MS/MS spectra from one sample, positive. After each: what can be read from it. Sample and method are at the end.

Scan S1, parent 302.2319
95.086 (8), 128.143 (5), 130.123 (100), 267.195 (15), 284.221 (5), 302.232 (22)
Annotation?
Likely formula C16H31NO4 ([M+H]+, ion C16H32NO4+). Estimated probability 0.88. RT 177 s.
Fragment ions: 302.232 C16H32NO4+ (precursor) | 284.221 C16H30NO3+ | 267.195 C16H27O3+ | 130.123 C7H16NO+ | 128.143 C8H18N+ | 95.086 C7H11+

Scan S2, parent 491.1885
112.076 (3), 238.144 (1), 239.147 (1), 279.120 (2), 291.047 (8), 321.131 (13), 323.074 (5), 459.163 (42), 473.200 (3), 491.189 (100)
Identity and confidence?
Likely formula C23H32O10 ([M+Na]+, ion C23H32NaO10+). Estimated probability 0.97. RT 216 s.
Fragment ions: 491.189 C23H32NaO10+ (precursor) | 459.163 C22H28NaO9+ | 323.074 C13H16NaO8+ | 321.131 C15H22NaO6+ | 291.047 C12H12NaO7+ | 279.120 C13H20NaO5+

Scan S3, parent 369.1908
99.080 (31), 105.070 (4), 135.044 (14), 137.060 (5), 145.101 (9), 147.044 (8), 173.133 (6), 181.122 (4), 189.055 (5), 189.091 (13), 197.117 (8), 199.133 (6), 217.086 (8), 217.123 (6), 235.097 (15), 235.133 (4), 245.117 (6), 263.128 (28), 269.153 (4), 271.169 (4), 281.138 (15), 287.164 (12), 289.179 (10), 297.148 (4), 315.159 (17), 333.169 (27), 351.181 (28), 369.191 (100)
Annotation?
Ion formula C19H29O7+; adduct and structure open. Estimated probability 0.92. RT 217 s.
Fragment ions: 369.191 C19H29O7+ (precursor) | 351.181 C19H27O6+ | 333.169 C19H25O5+ | 315.159 C19H23O4+ | 297.148 C19H21O3+ | 289.179 C18H25O3+ | 287.164 C18H23O3+ | 281.138 C15H21O5+ | 271.169 C18H23O2+ | 269.153 C18H21O2+ | 263.128 C15H19O4+ | 235.133 C14H19O3+ | 235.097 C13H15O4+ | 217.123 C14H17O2+ | 199.133 C11H19O3+ | 197.117 C11H17O3+ | 189.091 C12H13O2+ | 189.055 C11H9O3+ | 181.122 C11H17O2+ | 173.133 C13H17+ | 147.044 C9H7O2+ | 145.101 C11H13+ | 137.060 C8H9O2+ | 135.044 C8H7O2+ | 105.070 C8H9+ | 99.080 C6H11O+

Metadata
Source: Methylobacter tundripaludum
MS platform: Q-Exactive
Preparation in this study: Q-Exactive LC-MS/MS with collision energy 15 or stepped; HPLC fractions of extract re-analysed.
Method: stepped collision energy
Dataset: Methylobacter Natural Product Discovery
Keywords: Natural Products, Mass spectrometry, MS/MS, Discovery
